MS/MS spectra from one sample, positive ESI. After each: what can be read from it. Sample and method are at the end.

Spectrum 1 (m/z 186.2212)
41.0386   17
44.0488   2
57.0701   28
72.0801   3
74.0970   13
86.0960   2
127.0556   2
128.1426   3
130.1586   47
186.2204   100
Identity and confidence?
Level 2: Tributylamine | C12H27N | [M+H]+ | C(CC)CN(CCCC)CCCC. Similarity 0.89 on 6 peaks.
Peak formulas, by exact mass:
  186.2204 precursor
  130.1586 C8H20N+ (piece *N(CCCC)CCCC)
  128.1426 C8H18N+ (piece *N(CCCC)CCCC)
  86.0960 C5H12N+ (loss of C7H16)
  74.0970 C4H12N+ (loss of C8H16)
  72.0801 C4H10N+ (loss of C8H18)
  57.0701 C4H9+ (piece *CCCC)

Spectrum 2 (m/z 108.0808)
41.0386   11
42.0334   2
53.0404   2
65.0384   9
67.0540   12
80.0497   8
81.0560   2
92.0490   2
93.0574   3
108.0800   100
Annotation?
Level 3: C7H9N | [M+H]+ | 2,6-Dimethylpyridine or isomer | Cc1cccc(C)n1. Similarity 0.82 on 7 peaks.
Peak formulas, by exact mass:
  108.0800 precursor
  93.0574 C6H7N+•
  92.0490 C6H6N+ (loss of CH4)
  80.0497 C5H6N+ (loss of C2H4)
  67.0540 C5H7+ (loss of C2H3N)
  65.0384 C5H5+ (loss of C2H5N)
  42.0334 C2H4N+ (loss of C5H6)
  41.0386 C3H5+ (loss of C4H5N)

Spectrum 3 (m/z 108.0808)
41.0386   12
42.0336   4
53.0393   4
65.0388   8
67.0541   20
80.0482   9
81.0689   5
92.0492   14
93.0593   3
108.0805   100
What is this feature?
Formula C7H9N, ion [M+H]+. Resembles 2,6-Dimethylpyridine (Cc1cccc(C)n1) but not peak for peak; possibly an isomer. Compound class: Organoheterocyclic compounds > Pyridines and derivatives. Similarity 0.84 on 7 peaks.
Peak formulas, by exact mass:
  108.0805 precursor
  92.0492 C6H6N+ (loss of CH4)
  67.0541 C5H7+ (loss of C2H3N)
  65.0388 C5H5+ (loss of C2H5N)
  42.0336 C2H4N+ (loss of C5H6)
  41.0386 C3H5+ (loss of C4H5N)

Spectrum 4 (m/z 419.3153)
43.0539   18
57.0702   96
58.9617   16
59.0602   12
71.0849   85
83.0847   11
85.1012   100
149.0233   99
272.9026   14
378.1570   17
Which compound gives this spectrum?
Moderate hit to Bis(3,5,5-trimethylhexyl) phthalate, CC(CCOC(=O)c1ccccc1C(=O)OCCC(C)CC(C)(C)C)CC(C)(C)C; C26H42O4 as [M+H]+. The formula is firmer than the structure. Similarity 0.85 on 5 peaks.
Peak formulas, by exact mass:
  149.0233 C8H5O3+
  85.1012 C6H13+
  71.0849 C5H11+
  57.0702 C4H9+
  43.0539 C3H7+

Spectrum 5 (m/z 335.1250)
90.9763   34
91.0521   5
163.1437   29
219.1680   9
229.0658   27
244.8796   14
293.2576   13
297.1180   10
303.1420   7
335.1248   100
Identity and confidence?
Unassigned.

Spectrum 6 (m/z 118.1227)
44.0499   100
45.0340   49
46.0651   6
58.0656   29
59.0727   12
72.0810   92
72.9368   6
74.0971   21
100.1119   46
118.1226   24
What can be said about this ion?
N,N-Diethylethanolamine, C6H15NO, [M+H]+, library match (level 2). SMILES N(CC)(CC)CCO. Compound class: Organic nitrogen compounds / Organonitrogen compounds. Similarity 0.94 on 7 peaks.
Peak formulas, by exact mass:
  118.1226 precursor
  100.1119 C6H14N+ (loss of H2O)
  74.0971 C4H12N+ (loss of C2H4O)
  72.0810 C4H10N+ (loss of C2H6O)
  58.0656 C3H8N+ (loss of C3H8O)
  46.0651 C2H8N+ (loss of C4H8O)
  45.0340 C2H5O+ (loss of C4H11N)
  44.0499 C2H6N+ (loss of C4H10O)

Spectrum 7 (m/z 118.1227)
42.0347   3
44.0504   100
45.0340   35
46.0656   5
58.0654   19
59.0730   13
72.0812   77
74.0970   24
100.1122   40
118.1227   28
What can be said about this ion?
Putatively N,N-Diethylethanolamine (C6H15NO, [M+H]+): CCN(CC)CCO. (Organic nitrogen compounds / Organonitrogen compounds). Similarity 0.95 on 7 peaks.
Peak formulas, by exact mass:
  118.1227 precursor
  100.1122 C6H14N+ (loss of H2O)
  74.0970 C4H12N+ (loss of C2H4O)
  72.0812 C4H10N+ (loss of C2H6O)
  58.0654 C3H8N+ (loss of C3H8O)
  46.0656 C2H8N+ (loss of C4H8O)
  45.0340 C2H5O+ (loss of C4H11N)
  44.0504 C2H6N+ (loss of C4H10O)

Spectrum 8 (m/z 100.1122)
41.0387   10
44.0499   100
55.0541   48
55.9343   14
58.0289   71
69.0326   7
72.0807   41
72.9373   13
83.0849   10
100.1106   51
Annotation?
C6H14N+; most likely C6H13N as [M+H]+. No structure assigned. (p = 0.97).
Structure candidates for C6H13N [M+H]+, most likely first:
  CC1CCCCN1 13%
  Cyclohexylamine, NC1CCCCC1 6%
  2,5-dimethylpyrrolidine, CC1CCC(C)N1 3%
  not listed 78%
Peak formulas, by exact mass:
  83.0849 C6H11+ (loss of NH3)
  72.0807 C4H10N+ (loss of C2H4)
  55.0541 C4H7+ (loss of C2H7N)
  44.0499 C2H6N+ (loss of C4H8)
  41.0387 C3H5+ (loss of C3H9N)

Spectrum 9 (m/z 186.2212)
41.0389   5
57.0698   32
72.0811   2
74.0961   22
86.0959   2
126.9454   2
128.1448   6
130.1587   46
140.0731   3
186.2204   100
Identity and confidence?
The ion is C12H28N+. Class: Organonitrogen compounds. (p = 1.00).
Peak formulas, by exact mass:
  186.2204 precursor
  130.1587 C8H20N+ (loss of C4H8)
  86.0959 C5H12N+ (loss of C7H16)
  74.0961 C4H12N+ (loss of C8H16)
  72.0811 C4H10N+ (loss of C8H18)
  57.0698 C4H9+ (loss of C8H19N)
  41.0389 C3H5+ (loss of C9H23N)

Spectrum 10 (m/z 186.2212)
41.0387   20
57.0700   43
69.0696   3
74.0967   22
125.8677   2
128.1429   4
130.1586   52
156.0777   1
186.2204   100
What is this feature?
The ion is C12H28N+. Class: Organonitrogen compounds. (p = 1.00).
Peak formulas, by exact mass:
  186.2204 precursor
  130.1586 C8H20N+ (loss of C4H8)
  128.1429 C8H18N+ (loss of C4H10)
  74.0967 C4H12N+ (loss of C8H16)
  69.0696 C5H9+ (loss of C7H19N)
  57.0700 C4H9+ (loss of C8H19N)
  41.0387 C3H5+ (loss of C9H23N)

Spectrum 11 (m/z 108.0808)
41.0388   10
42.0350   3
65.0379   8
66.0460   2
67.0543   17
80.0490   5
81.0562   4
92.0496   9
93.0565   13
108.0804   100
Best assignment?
Neutral formula C7H9N ([M+H]+); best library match 2,6-Dimethylpyridine, SMILES Cc1cccc(C)n1. Compound class: Organoheterocyclic compounds > Pyridines and derivatives. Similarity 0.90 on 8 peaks.
Peak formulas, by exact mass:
  108.0804 precursor
  93.0565 C6H7N+•
  92.0496 C6H6N+ (loss of CH4)
  80.0490 C5H6N+ (loss of C2H4)
  67.0543 C5H7+ (loss of C2H3N)
  65.0379 C5H5+ (loss of C2H5N)
  41.0388 C3H5+ (loss of C4H5N)

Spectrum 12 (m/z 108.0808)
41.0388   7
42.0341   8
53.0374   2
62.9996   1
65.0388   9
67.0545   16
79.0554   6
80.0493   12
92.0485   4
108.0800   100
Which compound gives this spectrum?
Tentative: 2,6-Dimethylpyridine (C7H9N, [M+H]+), Cc1cccc(C)n1, or a close isomer. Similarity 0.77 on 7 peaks.
Peak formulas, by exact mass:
  108.0800 precursor
  92.0485 C6H6N+ (loss of CH4)
  80.0493 C5H6N+ (loss of C2H4)
  67.0545 C5H7+ (loss of C2H3N)
  65.0388 C5H5+ (loss of C2H5N)
  42.0341 C2H4N+ (loss of C5H6)
  41.0388 C3H5+ (loss of C4H5N)

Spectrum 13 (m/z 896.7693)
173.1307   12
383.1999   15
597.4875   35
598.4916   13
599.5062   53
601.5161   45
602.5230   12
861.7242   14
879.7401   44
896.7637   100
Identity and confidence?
[M+NH4]+ of TG 54:6, C57H98O6 (rule-based lipid annotation).
Peak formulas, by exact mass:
  896.7637 precursor
  879.7401 C57H99O6+ (loss of NH3)
  602.5230 C39H70O4+•
  601.5161 C39H69O4+
  597.4875 C39H65O4+

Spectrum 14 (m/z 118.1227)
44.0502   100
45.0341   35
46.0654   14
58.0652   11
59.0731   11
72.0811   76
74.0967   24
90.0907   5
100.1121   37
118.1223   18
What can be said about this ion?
N,N-Diethylethanolamine, C6H15NO, [M+H]+, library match (level 2). SMILES OCCN(CC)CC. Belongs to Organic nitrogen compounds / Organonitrogen compounds. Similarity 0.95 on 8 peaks.
Peak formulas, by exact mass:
  118.1223 precursor
  100.1121 C6H14N+ (loss of H2O)
  74.0967 C4H12N+ (loss of C2H4O)
  72.0811 C4H10N+ (loss of C2H6O)
  58.0652 C3H8N+ (loss of C3H8O)
  46.0654 C2H8N+ (loss of C4H8O)
  45.0341 C2H5O+ (loss of C4H11N)
  44.0502 C2H6N+ (loss of C4H10O)

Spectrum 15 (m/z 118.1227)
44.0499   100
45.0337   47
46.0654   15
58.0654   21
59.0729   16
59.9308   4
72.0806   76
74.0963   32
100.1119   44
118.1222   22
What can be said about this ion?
[M+H]+, C6H15NO, C(C)N(CC)CCO, N,N-Diethylethanolamine [level 2]. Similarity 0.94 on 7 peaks.
Peak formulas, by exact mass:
  118.1222 precursor
  100.1119 C6H14N+ (loss of H2O)
  74.0963 C4H12N+ (loss of C2H4O)
  72.0806 C4H10N+ (loss of C2H6O)
  58.0654 C3H8N+ (loss of C3H8O)
  46.0654 C2H8N+ (loss of C4H8O)
  45.0337 C2H5O+ (loss of C4H11N)
  44.0499 C2H6N+ (loss of C4H10O)

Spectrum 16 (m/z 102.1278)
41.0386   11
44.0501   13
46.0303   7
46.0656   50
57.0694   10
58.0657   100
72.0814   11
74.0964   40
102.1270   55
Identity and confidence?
The ion is C6H16N+. Class: Organonitrogen compounds. (p = 1.00).
Peak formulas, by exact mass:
  102.1270 precursor
  74.0964 C4H12N+ (loss of C2H4)
  72.0814 C4H10N+ (loss of C2H6)
  58.0657 C3H8N+ (loss of C3H8)
  57.0694 C4H9+ (loss of C2H7N)
  46.0656 C2H8N+ (loss of C4H8)
  44.0501 C2H6N+ (loss of C4H10)
  41.0386 C3H5+ (loss of C3H11N)

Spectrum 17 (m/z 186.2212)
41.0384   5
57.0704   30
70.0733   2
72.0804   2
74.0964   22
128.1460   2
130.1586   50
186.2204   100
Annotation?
Level 2: Tributylamine | C12H27N | [M+H]+ | CCCCN(CCCC)CCCC. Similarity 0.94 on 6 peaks.
Peak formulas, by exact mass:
  186.2204 precursor
  130.1586 C8H20N+ (piece *N(CCCC)CCCC)
  74.0964 C4H12N+ (loss of C8H16)
  72.0804 C4H10N+ (loss of C8H18)
  57.0704 C4H9+ (piece *CCCC)

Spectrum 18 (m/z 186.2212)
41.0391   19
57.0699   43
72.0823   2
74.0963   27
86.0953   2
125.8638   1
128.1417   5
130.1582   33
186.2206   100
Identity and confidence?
The ion is C12H28N+. Class: Organonitrogen compounds. (p = 1.00).
Peak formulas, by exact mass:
  186.2206 precursor
  130.1582 C8H20N+ (loss of C4H8)
  86.0953 C5H12N+ (loss of C7H16)
  74.0963 C4H12N+ (loss of C8H16)
  57.0699 C4H9+ (loss of C8H19N)
  41.0391 C3H5+ (loss of C9H23N)

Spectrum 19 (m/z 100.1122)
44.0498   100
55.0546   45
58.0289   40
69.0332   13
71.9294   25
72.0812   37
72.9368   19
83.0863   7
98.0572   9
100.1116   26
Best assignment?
C6H14N+; most likely C6H13N as [M+H]+. No structure assigned. (p = 0.97).
Structure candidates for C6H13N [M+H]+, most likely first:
  CC1CCCCN1 13%
  Cyclohexylamine, NC1CCCCC1 6%
  2,5-dimethylpyrrolidine, CC1CCC(C)N1 3%
  not listed 78%
Peak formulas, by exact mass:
  100.1116 precursor
  83.0863 C6H11+ (loss of NH3)
  72.0812 C4H10N+ (loss of C2H4)
  55.0546 C4H7+ (loss of C2H7N)
  44.0498 C2H6N+ (loss of C4H8)

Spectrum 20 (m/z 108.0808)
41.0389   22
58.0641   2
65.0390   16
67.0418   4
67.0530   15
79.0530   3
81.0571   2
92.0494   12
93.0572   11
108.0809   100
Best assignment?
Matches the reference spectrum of 2,6-Dimethylpyridine. Formula C7H9N, ion [M+H]+, structure Cc1cccc(C)n1. Belongs to Pyridines and derivatives. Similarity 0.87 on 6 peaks.
Peak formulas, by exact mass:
  108.0809 precursor
  93.0572 C6H7N+•
  92.0494 C6H6N+ (loss of CH4)
  65.0390 C5H5+ (loss of C2H5N)
  41.0389 C3H5+ (loss of C4H5N)

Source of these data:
Source: Homo sapiens
MS platform: 6545 Q-TOF LC/MS
Study: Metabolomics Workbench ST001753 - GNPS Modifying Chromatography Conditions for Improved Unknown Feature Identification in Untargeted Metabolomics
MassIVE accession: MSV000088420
